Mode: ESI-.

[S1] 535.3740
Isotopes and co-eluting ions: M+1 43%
535.375 1.00 "precursor", 145.098 0.38 "C6H13N2O2-", 145.062 0.21 "C5H9N2O3-", 127.051 0.11 "C5H7N2O2-", 518.332 0.11, 474.337 0.09, 146.102 0.08, 493.332 0.06, 175.026 0.05 "C9H5NO3-•", 87.009 0.04 "C3H3O3-", 128.036 0.04 "C5H6NO3-", 146.066 0.04, 80.965 0.03, 128.056 0.02, 501.734 0.02, 96.961 0.02, 465.931 0.02, 363.777 0.02, 473.356 0.02, 298.793 0.02, 316.181 0.02
Assignment: The ion is C30H51N2O6-. (p = 0.95). tR 4.1 min. Collision energy 30.

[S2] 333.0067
253.050 1.00 "C15H9O4-", 333.007 0.28 "precursor", 149.028 0.07, 79.957 0.05, 253.180 0.04, 63.962 0.04, 251.164 0.03, 80.965 0.03, 133.033 0.03
Assignment: C15H9O7S-; most likely C15H10O7S as [M-H]-. No structure assigned. (p = 0.98). tR 4.1 min. Collision energy 30.
Chance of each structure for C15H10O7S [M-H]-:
- Daidzein 4'-sulfate, O=c1c(-c2ccc(OS(=O)(=O)O)cc2)coc2cc(O)ccc12, p=10%
- [3-(4-hydroxyphenyl)-4-oxochromen-7-yl] hydrogen sulfate, O=c1c(-c2ccc(O)cc2)coc2cc(OS(=O)(=O)O)ccc12, p=3%
- not listed, p=87%

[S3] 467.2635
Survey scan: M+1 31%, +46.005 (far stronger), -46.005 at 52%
421.258 1.00 "C24H37O6-", 422.262 0.03
Assignment: The ion is C25H39O8-. Likely class: Steroids and steroid derivatives. (p = 1.00). tR 4.1 min. Collision energy 30.

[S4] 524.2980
152.995 1.00 "C3H6O5P-", 437.266 0.49 "C21H42O7P-", 444.108 0.14, 78.959 0.11 "O3P-", 171.006 0.04 "C3H8O6P-", 445.111 0.03, 193.035 0.02, 438.270 0.02
Assignment: C24H48NO9P, seen as [M-H]-: LPS 18:0. Belongs to lysophosphatidylserine. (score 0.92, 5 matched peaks). tR 4.1 min. Collision energy 30.

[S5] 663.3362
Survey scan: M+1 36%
487.305 1.00 "C29H43O6-", 113.024 0.21 "C5H5O3-", 175.024 0.09 "C6H7O6-", 193.035 0.05 "C6H9O7-", 85.029 0.05 "C4H5O2-", 488.308 0.05, 443.316 0.03, 425.305 0.02, 103.003 0.02
Assignment: C35H51O12-; most likely C35H52O12 as [M-H]-. No structure assigned. (p = 0.95). tR 4.1 min. Collision energy 30.

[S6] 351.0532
351.053 1.00 "precursor", 271.097 0.39 "C16H15O4-", 336.030 0.33 "C15H12O7S-•", 269.045 0.20 "C15H9O5-", 271.055 0.13, 199.007 0.06 "C8H7O4S-", 79.957 0.05, 151.040 0.05 "C8H7O3-", 256.074 0.03, 270.049 0.02, 80.965 0.01, 119.050 0.01, 272.101 0.01
Assignment: C16H15O7S-; most likely C16H16O7S as [M-H]-. No structure assigned. (p = 0.92). tR 4.0 min. Collision energy 30.

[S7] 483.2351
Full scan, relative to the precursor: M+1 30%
483.235 1.00 "precursor", 391.188 0.38 "C18H32O7P-", 171.006 0.32 "C3H8O6P-", 152.995 0.20 "C3H6O5P-", 78.959 0.18 "O3P-", 409.199 0.03 "C18H34O8P-", 437.253 0.02, 392.191 0.01, 96.969 0.01
Assignment: C21H40O10P-; most likely C21H41O10P as [M-H]-. No structure assigned. Likely class: Glycerophospholipids. (p = 0.80). tR 4.1 min. Collision energy 30.

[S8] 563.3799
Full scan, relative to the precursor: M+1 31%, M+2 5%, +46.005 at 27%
563.379 1.00 "precursor", 521.358 0.08 "C29H49N2O6-", 173.104 0.05 "C6H13N4O2-", 546.354 0.01 "C30H48N3O6-", 503.347 0.01 "C29H47N2O5-", 131.082 0.01 "C5H11N2O2-", 522.362 0.01
Assignment: The ion is C30H51N4O6-. Likely class: Steroids and steroid derivatives. (p = 1.00). tR 4.1 min. Collision energy 30.

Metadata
Source: Mus musculus
Acquired on: Thermo Orbitrap Exploris 120
Sample metadata: strain: C57BL/6J; extract: 80% methanol-water; dose: 24 mg/kg; time: 8 weeks; material: ileal contents; treatment: sodium fluoride (gavage)
Project: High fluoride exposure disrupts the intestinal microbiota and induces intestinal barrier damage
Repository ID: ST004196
